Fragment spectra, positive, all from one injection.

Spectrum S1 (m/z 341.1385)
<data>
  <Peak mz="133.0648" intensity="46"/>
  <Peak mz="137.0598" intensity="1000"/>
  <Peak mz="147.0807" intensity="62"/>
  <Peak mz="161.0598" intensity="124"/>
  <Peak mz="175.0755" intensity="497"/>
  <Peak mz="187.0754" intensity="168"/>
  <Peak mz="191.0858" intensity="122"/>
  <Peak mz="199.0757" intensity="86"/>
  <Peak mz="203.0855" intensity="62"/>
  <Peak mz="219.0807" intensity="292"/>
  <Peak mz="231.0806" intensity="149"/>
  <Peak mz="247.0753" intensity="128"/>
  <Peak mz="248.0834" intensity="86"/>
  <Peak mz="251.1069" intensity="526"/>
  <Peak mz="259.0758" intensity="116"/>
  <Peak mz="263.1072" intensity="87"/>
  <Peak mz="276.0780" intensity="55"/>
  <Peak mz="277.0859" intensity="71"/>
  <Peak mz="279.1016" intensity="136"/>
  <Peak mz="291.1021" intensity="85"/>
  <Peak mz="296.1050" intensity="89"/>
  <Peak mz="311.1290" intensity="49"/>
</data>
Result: Composition C20H21O5+; not identified further. Estimated probability 1.00. Retention time: 492 s.
Structure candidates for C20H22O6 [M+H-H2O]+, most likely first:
Dehydrodiconiferyl alcohol, COc1cc(C2Oc3c(OC)cc(C=CCO)cc3C2CO)ccc1O (10%)
COc1cc(C2Oc3cc(C=CCO)cc(OC)c3C2CO)ccc1O (3%)
something else (87%)
Fragment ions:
279.1016 C18H15O3+ (loss of C2H6O2)
277.0859 C18H13O3+ (loss of C2H8O2)
251.1069 C17H15O2+ (loss of C3H6O3)
247.0753 C17H11O2+ (loss of C3H10O3)
231.0806 C17H11O+
219.0807 C16H11O+
203.0855 C16H11+
199.0757 C13H11O2+
191.0858 C15H11+
187.0754 C12H11O2+
175.0755 C11H11O2+
161.0598 C10H9O2+
147.0807 C10H11O+
137.0598 C8H9O2+
133.0648 C9H9O+

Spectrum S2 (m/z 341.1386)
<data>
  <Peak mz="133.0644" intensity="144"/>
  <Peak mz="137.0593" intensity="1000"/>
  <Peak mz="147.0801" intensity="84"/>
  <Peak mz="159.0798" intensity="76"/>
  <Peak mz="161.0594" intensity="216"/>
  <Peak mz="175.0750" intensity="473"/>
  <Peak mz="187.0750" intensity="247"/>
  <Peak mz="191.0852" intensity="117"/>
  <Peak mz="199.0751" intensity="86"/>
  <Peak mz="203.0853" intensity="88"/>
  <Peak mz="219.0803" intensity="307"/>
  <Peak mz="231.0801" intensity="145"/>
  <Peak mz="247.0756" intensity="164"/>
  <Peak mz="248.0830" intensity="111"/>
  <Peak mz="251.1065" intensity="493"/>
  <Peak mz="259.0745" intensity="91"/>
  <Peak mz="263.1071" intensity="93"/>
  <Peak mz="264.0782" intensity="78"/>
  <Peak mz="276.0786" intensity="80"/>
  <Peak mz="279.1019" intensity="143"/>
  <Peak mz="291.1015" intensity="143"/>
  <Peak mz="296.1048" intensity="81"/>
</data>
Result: Composition C20H21O5+; not identified further. Estimated probability 1.00. Retention time: 495 s.
Fragment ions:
291.1015 C19H15O3+ (loss of CH6O2)
259.0745 C18H11O2+ (loss of C2H10O3)
251.1065 C17H15O2+ (loss of C3H6O3)
248.0830 C17H12O2+•
247.0756 C17H11O2+ (loss of C3H10O3)
231.0801 C17H11O+
219.0803 C16H11O+
203.0853 C16H11+
199.0751 C13H11O2+
191.0852 C15H11+
187.0750 C12H11O2+
175.0750 C11H11O2+
161.0594 C10H9O2+
159.0798 C11H11O+
147.0801 C10H11O+
137.0593 C8H9O2+
133.0644 C9H9O+

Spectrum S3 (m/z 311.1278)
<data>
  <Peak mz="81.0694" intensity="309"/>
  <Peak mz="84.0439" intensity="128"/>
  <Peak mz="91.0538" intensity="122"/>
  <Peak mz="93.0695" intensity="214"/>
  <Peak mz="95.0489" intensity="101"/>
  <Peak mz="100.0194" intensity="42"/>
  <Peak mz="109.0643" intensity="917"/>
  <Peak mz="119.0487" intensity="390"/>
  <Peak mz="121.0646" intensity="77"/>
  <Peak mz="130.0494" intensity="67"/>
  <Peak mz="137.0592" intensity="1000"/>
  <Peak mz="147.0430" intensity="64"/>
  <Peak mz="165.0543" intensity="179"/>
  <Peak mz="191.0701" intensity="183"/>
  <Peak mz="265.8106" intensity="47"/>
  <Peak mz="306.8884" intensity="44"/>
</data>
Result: Composition C19H19O4+; not identified further. Estimated probability 0.94. Retention time: 499 s.
Fragment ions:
191.0701 C11H11O3+
165.0543 C9H9O3+
147.0430 C9H7O2+
137.0592 C8H9O2+
121.0646 C8H9O+
119.0487 C8H7O+
109.0643 C7H9O+
95.0489 C6H7O+
93.0695 C7H9+
91.0538 C7H7+
81.0694 C6H9+

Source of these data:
Organism: Sorghum bicolor
Instrument: Orbitrap Fusion
Material: root
Strain: accession PI56
Method: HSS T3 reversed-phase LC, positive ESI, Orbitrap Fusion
Title: Sorghum Root Metabolomics
